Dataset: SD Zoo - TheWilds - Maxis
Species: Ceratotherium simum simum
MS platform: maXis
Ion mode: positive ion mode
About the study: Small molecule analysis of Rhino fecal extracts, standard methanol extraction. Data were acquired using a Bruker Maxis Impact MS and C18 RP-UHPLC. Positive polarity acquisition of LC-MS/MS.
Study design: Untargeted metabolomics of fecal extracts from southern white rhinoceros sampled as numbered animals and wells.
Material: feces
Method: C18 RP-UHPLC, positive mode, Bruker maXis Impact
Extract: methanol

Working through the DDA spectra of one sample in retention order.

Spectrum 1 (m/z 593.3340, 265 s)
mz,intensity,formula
285.160,6,C17H21N2O2+
299.176,43,C18H23N2O2+
300.185,100,
301.188,17,
345.181,7,
346.184,3,
424.260,14,C25H34N3O3+ (C8H11NO3 lost)
469.260,15,C28H37O6+ (C5H8N4 lost)
470.263,24,C26H36N3O5+ (C7H9NO lost)
593.335,45,precursor
Likely formula C33H44N4O6 ([M+H]+, ion C33H45N4O6+). Class: Tetrapyrroles and derivatives.
Possible structures for C33H44N4O6 [M+H]+ (probability): Urobilinogen, CCC1=C(C)C(Cc2[nH]c(Cc3[nH]c(CC4NC(=O)C(C)=C4CC)c(C)c3CCC(=O)O)c(CCC(=O)O)c2C)NC1=O (0.49); CCC=C(C)C(Cc1[nH]c(C=C2N=C(CC3NC(=O)C(C)=C3CC)C(C)=C2CCC(=O)O)c(CCC(=O)O)c1C)NC=O (0.04); other (0.47)

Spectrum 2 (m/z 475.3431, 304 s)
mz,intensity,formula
119.088,20,
147.116,18,C11H15+
159.117,22,C12H15+
173.133,20,C13H17+
175.149,18,C13H19+
177.165,100,C13H21+
178.168,19,
189.164,19,C14H21+
201.165,16,C15H21+
473.327,31,
Likely formula C29H46O5 ([M+H]+, ion C29H47O5+).

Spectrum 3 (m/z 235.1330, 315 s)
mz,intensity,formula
105.071,21,C8H9+ (C6H10O3 lost)
107.050,100,C7H7O+ (C7H12O2 lost)
132.057,7,
133.066,100,C9H9O+ (C5H10O2 lost)
135.081,7,C9H11O+ (C5H8O2 lost)
137.061,8,C8H9O2+ (C6H10O lost)
147.081,39,C10H11O+ (C4H8O2 lost)
149.061,7,C9H9O2+ (C5H10O lost)
161.097,21,C11H13O+ (C3H6O2 lost)
175.110,9,
Ion formula C14H19O3+; adduct and structure open.

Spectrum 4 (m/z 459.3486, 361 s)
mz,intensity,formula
119.087,36,C9H11+
121.102,30,C9H13+
173.132,30,C13H17+
175.148,52,C13H19+
177.164,48,C13H21+
187.148,100,C14H19+
189.164,35,C14H21+
201.164,44,C15H21+
233.154,87,C15H21O2+
285.245,36,C17H33O3+ (C12H14O lost)
Likely formula C29H46O4 ([M+H]+, ion C29H47O4+).

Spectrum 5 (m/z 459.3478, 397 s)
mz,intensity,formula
119.086,36,C9H11+
135.118,46,C10H15+
145.101,42,C11H13+
173.133,47,C13H17+
175.149,37,C13H19+
177.165,100,C13H21+
187.148,83,C14H19+
201.164,78,C15H21+
233.155,88,C15H21O2+
247.169,66,C16H23O2+
Likely formula C29H46O4 ([M+H]+, ion C29H47O4+). Class: Prenol lipids.

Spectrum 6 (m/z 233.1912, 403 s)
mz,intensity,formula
79.056,5,
105.071,6,C8H9+ (C8H16O lost)
107.051,100,C7H7O+ (C9H18 lost)
121.067,10,
135.081,35,C9H11O+ (C7H14 lost)
163.112,6,C11H15O+ (C5H10 lost)
Ion formula C16H25O+; adduct and structure open.

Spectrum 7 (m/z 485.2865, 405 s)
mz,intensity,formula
95.086,5,
121.062,4,
123.041,4,
155.011,15,C3H8O5P+
173.022,4,C3H10O6P+
237.112,4,
239.240,4,
313.274,100,C19H37O3+ (C3H9O6P lost)
314.277,21,
419.177,5,
Level 3: C22H45O9P | [M+H]+ | LPG 16:0 or isomer. (lysophosphatidylglycerol)

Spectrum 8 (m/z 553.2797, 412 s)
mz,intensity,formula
163.073,4,
181.083,3,C6H9N6O+
465.225,3,
495.279,5,C24H32FN10O+ (C2H2O2 lost)
507.238,4,C24H28FN10O2+ (C2H6O lost)
523.272,19,C25H32FN10O2+ (CH2O lost)
524.280,7,
525.290,9,C25H34FN10O2+ (CO lost)
551.261,23,
553.280,100,precursor
Formula only (level 4): C26H33FN10O3, [M+H]+.

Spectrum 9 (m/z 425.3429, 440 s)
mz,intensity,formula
119.087,28,C9H11+
135.119,30,
149.133,20,C11H17+
175.149,21,C13H19+
177.164,29,C13H21+
189.165,100,C14H21+
191.182,21,C14H23+
201.164,30,C15H21+
203.180,51,C15H23+
237.110,24,
Ion formula C29H45O2+; adduct and structure open. Class: Prenol lipids.

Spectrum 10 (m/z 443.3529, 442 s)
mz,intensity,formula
107.087,7,C8H11+
121.102,12,C9H13+
133.103,7,C10H13+
147.118,7,C11H15+
149.132,8,C11H17+
175.148,6,C13H19+
177.165,100,C13H21+
178.167,11,
189.166,18,C14H21+
203.181,28,C15H23+
Likely formula C29H46O3 ([M+H]+, ion C29H47O3+). Class: Prenol lipids.

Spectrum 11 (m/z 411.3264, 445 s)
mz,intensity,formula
119.087,3,C9H11+
123.043,3,
189.164,3,C14H21+
203.144,17,C14H19O+
204.145,3,
217.160,12,C15H21O+ (C13H22O lost)
218.161,4,
237.108,4,
368.271,5,
411.327,100,precursor
Ion formula C28H43O2+; adduct and structure open.

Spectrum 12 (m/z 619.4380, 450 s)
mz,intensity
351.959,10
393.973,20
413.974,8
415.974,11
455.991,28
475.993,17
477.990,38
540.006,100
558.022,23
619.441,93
Not annotated.

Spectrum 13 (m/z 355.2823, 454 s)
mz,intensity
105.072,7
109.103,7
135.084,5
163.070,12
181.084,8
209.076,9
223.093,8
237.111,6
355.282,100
No annotation.

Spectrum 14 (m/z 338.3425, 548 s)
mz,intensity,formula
83.087,96,C6H11+
95.087,70,C7H11+
97.102,100,C7H13+
100.077,60,C5H10NO+
107.086,57,C8H11+
114.092,59,C6H12NO+
121.102,69,C9H13+
135.118,100,C10H15+
149.133,67,C11H17+ (C11H27NO lost)
338.342,68,precursor
Ion formula C22H44NO+; adduct and structure open.

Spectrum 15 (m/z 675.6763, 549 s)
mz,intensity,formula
97.102,6,C7H13+
111.118,5,C8H15+
114.092,6,C6H12NO+
135.118,7,C10H15+
149.133,6,C11H17+
303.306,14,C22H39+
321.317,28,C22H41O+
322.318,5,
338.342,100,C22H44NO+
339.345,26,
Ion formula C44H87N2O2+; adduct and structure open. Class: Fatty Acyls.

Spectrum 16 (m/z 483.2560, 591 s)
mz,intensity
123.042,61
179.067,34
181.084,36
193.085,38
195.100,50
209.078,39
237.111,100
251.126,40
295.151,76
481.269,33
Unassigned.

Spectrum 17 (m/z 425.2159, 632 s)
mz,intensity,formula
123.043,35,
179.068,50,C8H12NaO3+
181.085,24,C8H14NaO3+
193.084,24,C9H14NaO3+
195.100,39,C9H16NaO3+
223.095,15,C10H16NaO4+
235.131,15,C12H20NaO3+ (C8H14O5 lost)
237.111,100,
295.154,25,
425.217,24,precursor
Likely formula C20H34O8 ([M+Na]+, ion C20H34NaO8+).

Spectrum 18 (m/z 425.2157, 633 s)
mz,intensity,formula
123.043,44,
137.058,16,C6H10NaO2+
179.068,40,C8H12NaO3+
181.083,21,C8H14NaO3+
193.085,24,C9H14NaO3+
195.100,29,C9H16NaO3+
235.130,28,C12H20NaO3+ (C8H14O5 lost)
237.110,100,
295.153,36,
425.212,18,precursor
Likely formula C20H34O8 ([M+Na]+, ion C20H34NaO8+).

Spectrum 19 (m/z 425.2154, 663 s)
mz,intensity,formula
123.043,37,
179.068,51,C8H12NaO3+
181.083,22,C8H14NaO3+
193.084,23,C9H14NaO3+
195.099,30,C9H16NaO3+
235.130,29,C12H20NaO3+ (C8H14O5 lost)
237.111,100,
293.139,18,C14H22NaO5+ (C6H12O3 lost)
295.153,37,
423.236,18,
Likely formula C20H34O8 ([M+Na]+, ion C20H34NaO8+).

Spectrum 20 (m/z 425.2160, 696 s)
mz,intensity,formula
123.042,51,
137.059,24,C6H10NaO2+
179.068,52,C8H12NaO3+
181.085,20,
193.085,26,C9H14NaO3+
195.100,42,C9H16NaO3+
223.096,21,
237.111,100,
295.154,46,
425.214,21,precursor
Likely formula C20H34O8 ([M+Na]+, ion C20H34NaO8+).
